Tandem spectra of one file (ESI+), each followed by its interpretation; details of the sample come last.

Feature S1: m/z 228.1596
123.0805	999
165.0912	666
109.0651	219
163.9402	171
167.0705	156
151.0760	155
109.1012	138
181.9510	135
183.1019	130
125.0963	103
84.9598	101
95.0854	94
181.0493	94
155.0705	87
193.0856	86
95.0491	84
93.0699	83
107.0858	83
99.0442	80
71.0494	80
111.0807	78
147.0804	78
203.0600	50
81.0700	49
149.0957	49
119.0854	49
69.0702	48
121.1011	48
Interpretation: C12H22NO3+; most likely C12H18O3 as [M+NH4]+. No structure assigned. Confidence 0.90. RT 81 s.
Annotated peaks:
  69.0702 C5H9+
  71.0494 C4H7O+
  81.0700 C6H9+
  93.0699 C7H9+
  95.0491 C6H7O+
  95.0854 C7H11+
  99.0442 C5H7O2+
  107.0858 C8H11+
  109.0651 C7H9O+
  109.1012 C8H13+
  111.0807 C7H11O+
  119.0854 C9H11+
  147.0804 C10H11O+
  149.0957 C10H13O+
  151.0760 C9H11O2+
  155.0705 C8H11O3+
  165.0912 C10H13O2+
  183.1019 C10H15O3+

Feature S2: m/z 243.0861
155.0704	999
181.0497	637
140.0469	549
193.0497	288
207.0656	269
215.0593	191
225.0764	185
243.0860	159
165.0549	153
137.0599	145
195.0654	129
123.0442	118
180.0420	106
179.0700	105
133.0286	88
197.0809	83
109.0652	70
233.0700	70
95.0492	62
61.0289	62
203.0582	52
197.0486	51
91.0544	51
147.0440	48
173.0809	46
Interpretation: C11H15O6+; most likely C11H14O6 as [M+H]+. No structure assigned. Confidence 0.99. RT 62 s.
Chance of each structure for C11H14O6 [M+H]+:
  48% 2,3-dihydroxy-1-(4-hydroxy-3,5-dimethoxyphenyl)propan-1-one, COc1cc(C(=O)C(O)CO)cc(OC)c1O
  4% methyl 2-hydroxy-2-(4-hydroxy-3,5-dimethoxyphenyl)acetate, COC(=O)C(O)c1cc(OC)c(O)c(OC)c1
  48% none of these
Annotated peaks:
  61.0289 C2H5O2+
  91.0544 C7H7+
  95.0492 C6H7O+
  109.0652 C7H9O+
  123.0442 C7H7O2+
  133.0286 C8H5O2+
  137.0599 C8H9O2+
  140.0469 C7H8O3+•
  147.0440 C9H7O2+
  155.0704 C8H11O3+
  165.0549 C9H9O3+
  173.0809 C8H13O4+
  179.0700 C10H11O3+
  180.0420 C9H8O4+•
  181.0497 C9H9O4+
  193.0497 C10H9O4+
  195.0654 C10H11O4+
  197.0809 C10H13O4+
  207.0656 C11H11O4+
  225.0764 C11H13O5+
  243.0860 precursor

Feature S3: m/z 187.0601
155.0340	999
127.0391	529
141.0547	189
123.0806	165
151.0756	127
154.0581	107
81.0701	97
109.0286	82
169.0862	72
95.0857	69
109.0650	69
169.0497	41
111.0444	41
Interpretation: C8H11O5+; most likely C8H10O5 as [M+H]+. No structure assigned. Confidence 0.96. RT 97 s.
Chance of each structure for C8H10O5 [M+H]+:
  8% 5,6-dimethoxybenzene-1,2,4-triol, COc1c(O)cc(O)c(O)c1OC
  7% 3,6-dimethoxybenzene-1,2,4-triol, COc1cc(O)c(OC)c(O)c1O (in silico)
  4% 2,4-dimethoxybenzene-1,3,5-triol, COc1c(O)cc(O)c(OC)c1O
  4% 4R-Talactone B, COC(=O)CC1=C(O)C(=O)OC1C
  77% none of these
Annotated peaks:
  81.0701 C6H9+
  109.0286 C6H5O2+
  109.0650 C7H9O+
  111.0444 C6H7O2+
  127.0391 C6H7O3+
  141.0547 C7H9O3+
  155.0340 C7H7O4+
  169.0497 C8H9O4+

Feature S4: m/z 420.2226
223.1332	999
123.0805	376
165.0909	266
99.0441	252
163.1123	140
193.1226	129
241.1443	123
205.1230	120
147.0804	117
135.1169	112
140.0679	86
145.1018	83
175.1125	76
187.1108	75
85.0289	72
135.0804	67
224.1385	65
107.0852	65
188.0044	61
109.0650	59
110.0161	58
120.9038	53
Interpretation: C19H34NO9+; most likely C19H30O9 as [M+NH4]+. No structure assigned. Confidence 0.92. RT 43 s.
Annotated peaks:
  85.0289 C4H5O2+
  99.0441 C5H7O2+
  107.0852 C8H11+
  109.0650 C7H9O+
  135.0804 C9H11O+
  135.1169 C10H15+
  145.1018 C11H13+
  147.0804 C10H11O+
  163.1123 C11H15O+
  165.0909 C10H13O2+
  175.1125 C12H15O+
  187.1108 C13H15O+
  188.0044 C2H6NO9+
  193.1226 C12H17O2+
  205.1230 C13H17O2+
  223.1332 C13H19O3+
  241.1443 C13H21O4+

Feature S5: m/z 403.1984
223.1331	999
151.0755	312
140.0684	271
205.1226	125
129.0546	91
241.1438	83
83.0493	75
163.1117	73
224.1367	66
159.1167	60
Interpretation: C19H31O9+; most likely C19H30O9 as [M+H]+. No structure assigned. Confidence 0.95. RT 63 s.
Annotated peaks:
  83.0493 C5H7O+
  129.0546 C6H9O3+
  151.0755 C9H11O2+
  159.1167 C12H15+
  163.1117 C11H15O+
  205.1226 C13H17O2+
  223.1331 C13H19O3+
  241.1438 C13H21O4+

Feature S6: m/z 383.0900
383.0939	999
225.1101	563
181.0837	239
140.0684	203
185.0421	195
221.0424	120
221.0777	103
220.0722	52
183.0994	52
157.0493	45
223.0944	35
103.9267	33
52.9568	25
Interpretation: Not annotated. RT 61 s.

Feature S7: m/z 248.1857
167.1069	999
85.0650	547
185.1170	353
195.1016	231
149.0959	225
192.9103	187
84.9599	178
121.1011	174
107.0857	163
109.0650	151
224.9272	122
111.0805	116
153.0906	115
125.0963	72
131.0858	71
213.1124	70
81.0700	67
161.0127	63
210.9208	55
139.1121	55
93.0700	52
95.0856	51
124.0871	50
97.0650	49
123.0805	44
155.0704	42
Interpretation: C12H26NO4+; most likely C12H22O4 as [M+NH4]+. No structure assigned. Confidence 0.93. RT 77 s.
Annotated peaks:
  81.0700 C6H9+
  85.0650 C5H9O+
  93.0700 C7H9+
  95.0856 C7H11+
  97.0650 C6H9O+
  107.0857 C8H11+
  109.0650 C7H9O+
  111.0805 C7H11O+
  131.0858 C10H11+
  139.1121 C9H15O+
  149.0959 C10H13O+
  153.0906 C9H13O2+
  167.1069 C10H15O2+
  185.1170 C10H17O3+

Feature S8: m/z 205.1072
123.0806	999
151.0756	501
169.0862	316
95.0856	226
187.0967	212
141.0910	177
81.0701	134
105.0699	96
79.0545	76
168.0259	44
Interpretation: C9H17O5+; most likely C9H16O5 as [M+H]+. No structure assigned. Confidence 0.96. RT 93 s.
Annotated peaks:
  79.0545 C6H7+
  81.0701 C6H9+
  95.0856 C7H11+
  105.0699 C8H9+
  141.0910 C8H13O2+
  151.0756 C9H11O2+
  169.0862 C9H13O3+
  187.0967 C9H15O4+

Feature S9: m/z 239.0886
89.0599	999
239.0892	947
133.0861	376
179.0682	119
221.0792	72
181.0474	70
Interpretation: C10H16NaO5+; most likely C10H16O5 as [M+Na]+. No structure assigned. Confidence 0.93. RT 38 s.
Annotated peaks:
  89.0599 C4H9O2+
  179.0682 C8H12NaO3+
  181.0474 C7H10NaO4+
  221.0792 C10H14NaO4+
  239.0892 precursor

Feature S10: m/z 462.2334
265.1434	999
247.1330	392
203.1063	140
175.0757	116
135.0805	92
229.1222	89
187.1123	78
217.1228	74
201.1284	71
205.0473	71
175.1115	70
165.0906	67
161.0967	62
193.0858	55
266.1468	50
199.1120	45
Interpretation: C21H36NO10+; most likely C21H32O10 as [M+NH4]+. No structure assigned. Likely class: Prenol lipids. Confidence 0.99. RT 96 s.
Chance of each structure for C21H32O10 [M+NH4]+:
  28% dihydrophaseic acid 4-O-glucoside, CC(C=CC1(O)C2(C)COC1(C)CC(OC1OC(CO)C(O)C(O)C1O)C2)=CC(=O)O
  5% CC1C2(OC3OC(CO)C(O)C(O)C3O)CC34CC(=O)OC3(CC(O)C4C)C1(C)CO2
  67% none of these
Annotated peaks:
  135.0805 C9H11O+
  161.0967 C11H13O+
  165.0906 C10H13O2+
  175.0757 C11H11O2+
  175.1115 C12H15O+
  187.1123 C13H15O+
  193.0858 C11H13O3+
  199.1120 C14H15O+
  201.1284 C14H17O+
  203.1063 C13H15O2+
  217.1228 C14H17O2+
  229.1222 C15H17O2+
  247.1330 C15H19O3+
  265.1434 C15H21O4+

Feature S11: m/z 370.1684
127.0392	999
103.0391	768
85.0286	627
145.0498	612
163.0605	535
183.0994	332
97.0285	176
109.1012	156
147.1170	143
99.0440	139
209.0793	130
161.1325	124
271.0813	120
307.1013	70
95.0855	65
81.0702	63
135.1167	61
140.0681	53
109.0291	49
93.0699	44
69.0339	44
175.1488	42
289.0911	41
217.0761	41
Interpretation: C14H28NO10+; most likely C14H24O10 as [M+NH4]+. No structure assigned. Confidence 0.97. RT 53 s.
Chance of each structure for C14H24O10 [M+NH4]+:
  23% CCOC1OC(COC(=O)CC(C)(O)CC(=O)O)C(O)C(O)C1O
  7% CCOC1OC(CO)C(OC(=O)CC(C)(O)CC(=O)O)C(O)C1O
  70% none of these
Annotated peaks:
  69.0339 C4H5O+
  81.0702 C6H9+
  85.0286 C4H5O2+
  93.0699 C7H9+
  95.0855 C7H11+
  97.0285 C5H5O2+
  99.0440 C5H7O2+
  103.0391 C4H7O3+
  109.0291 C6H5O2+
  109.1012 C8H13+
  127.0392 C6H7O3+
  135.1167 C10H15+
  145.0498 C6H9O4+
  147.1170 C11H15+
  161.1325 C12H17+
  163.0605 C6H11O5+
  175.1488 C13H19+
  271.0813 C12H15O7+
  289.0911 C12H17O8+
  307.1013 C12H19O9+

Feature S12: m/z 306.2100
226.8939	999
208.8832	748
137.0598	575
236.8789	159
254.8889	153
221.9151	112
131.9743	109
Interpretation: No confident match or formula. RT 32 s.

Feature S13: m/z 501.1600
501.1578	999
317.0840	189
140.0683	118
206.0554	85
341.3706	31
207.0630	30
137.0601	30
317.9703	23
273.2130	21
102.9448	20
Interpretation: C20H30NaO13+; most likely C20H30O13 as [M+Na]+. No structure assigned. Confidence 0.94. RT 39 s.
Annotated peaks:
  137.0601 C8H9O2+
  206.0554 C9H11NaO4+•
  207.0630 C9H12NaO4+
  317.0840 C11H18NaO9+
  501.1578 precursor

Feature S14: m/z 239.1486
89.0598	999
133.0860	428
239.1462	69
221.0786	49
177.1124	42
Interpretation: Ion formula C10H23O6+; adduct and structure open. May be an in-source fragment. Confidence 1.00. RT 41 s.
Annotated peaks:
  89.0598 C4H9O2+
  177.1124 C8H17O4+

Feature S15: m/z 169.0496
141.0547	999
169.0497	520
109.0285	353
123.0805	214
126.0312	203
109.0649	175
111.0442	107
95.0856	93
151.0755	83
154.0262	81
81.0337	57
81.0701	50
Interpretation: Ion formula C8H9O4+; adduct and structure open. Confidence 1.00. RT 93 s.
Annotated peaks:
  81.0337 C5H5O+
  81.0701 C6H9+
  109.0285 C6H5O2+
  111.0442 C6H7O2+
  126.0312 C6H6O3+•
  141.0547 C7H9O3+
  169.0497 precursor

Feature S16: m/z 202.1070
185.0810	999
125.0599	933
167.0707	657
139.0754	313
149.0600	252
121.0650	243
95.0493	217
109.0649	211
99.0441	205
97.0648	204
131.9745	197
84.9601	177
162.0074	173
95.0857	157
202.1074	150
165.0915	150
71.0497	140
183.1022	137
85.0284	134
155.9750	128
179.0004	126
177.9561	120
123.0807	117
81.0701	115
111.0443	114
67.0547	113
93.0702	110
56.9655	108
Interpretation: Ion formula C9H16NO4+; adduct and structure open. Confidence 1.00. RT 47 s.
Annotated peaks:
  67.0547 C5H7+
  71.0497 C4H7O+
  81.0701 C6H9+
  85.0284 C4H5O2+
  93.0702 C7H9+
  95.0493 C6H7O+
  95.0857 C7H11+
  97.0648 C6H9O+
  99.0441 C5H7O2+
  109.0649 C7H9O+
  111.0443 C6H7O2+
  121.0650 C8H9O+
  125.0599 C7H9O2+
  139.0754 C8H11O2+
  149.0600 C9H9O2+
  167.0707 C9H11O3+
  185.0810 C9H13O4+
  202.1074 precursor

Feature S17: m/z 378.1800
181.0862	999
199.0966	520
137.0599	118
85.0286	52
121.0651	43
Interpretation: No confident match or formula. RT 82 s.

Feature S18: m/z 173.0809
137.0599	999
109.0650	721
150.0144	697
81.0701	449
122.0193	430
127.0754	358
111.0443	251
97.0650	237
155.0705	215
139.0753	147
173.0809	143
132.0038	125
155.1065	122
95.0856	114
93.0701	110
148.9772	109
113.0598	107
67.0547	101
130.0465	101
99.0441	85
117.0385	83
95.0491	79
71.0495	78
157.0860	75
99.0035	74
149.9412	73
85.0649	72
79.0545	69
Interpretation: Ion formula C8H13O4+; adduct and structure open. Confidence 0.99. RT 73 s.
Annotated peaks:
  67.0547 C5H7+
  71.0495 C4H7O+
  79.0545 C6H7+
  81.0701 C6H9+
  85.0649 C5H9O+
  93.0701 C7H9+
  95.0491 C6H7O+
  95.0856 C7H11+
  97.0650 C6H9O+
  99.0441 C5H7O2+
  109.0650 C7H9O+
  111.0443 C6H7O2+
  113.0598 C6H9O2+
  127.0754 C7H11O2+
  137.0599 C8H9O2+
  155.0705 C8H11O3+
  173.0809 precursor

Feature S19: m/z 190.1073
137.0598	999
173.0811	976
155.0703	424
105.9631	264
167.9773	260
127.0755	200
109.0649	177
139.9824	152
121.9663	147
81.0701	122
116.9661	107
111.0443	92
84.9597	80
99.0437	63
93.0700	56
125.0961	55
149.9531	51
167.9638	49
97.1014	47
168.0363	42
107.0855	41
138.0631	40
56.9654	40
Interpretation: C8H16NO4+; most likely C8H12O4 as [M+NH4]+. No structure assigned. Confidence 0.94. RT 74 s.
Annotated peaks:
  81.0701 C6H9+
  93.0700 C7H9+
  97.1014 C7H13+
  99.0437 C5H7O2+
  109.0649 C7H9O+
  111.0443 C6H7O2+
  127.0755 C7H11O2+
  137.0598 C8H9O2+
  155.0703 C8H11O3+
  173.0811 C8H13O4+

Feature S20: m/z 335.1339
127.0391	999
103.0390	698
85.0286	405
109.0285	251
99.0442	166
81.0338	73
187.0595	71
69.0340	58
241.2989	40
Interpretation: Ion formula C14H23O9+; adduct and structure open. Confidence 0.99. RT 72 s.
Annotated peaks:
  69.0340 C4H5O+
  81.0338 C5H5O+
  85.0286 C4H5O2+
  99.0442 C5H7O2+
  103.0390 C4H7O3+
  109.0285 C6H5O2+
  127.0391 C6H7O3+
  187.0595 C8H11O5+

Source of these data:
Organism: Homo sapiens
Acquired on: Q Exactive
Clinical group: healthy
Material: nasal cavity
Extract: ethanol-water (9:1)
Method: C18 positive ESI, Q Exactive
Study: Amerindians UrbanizationGradient
Repository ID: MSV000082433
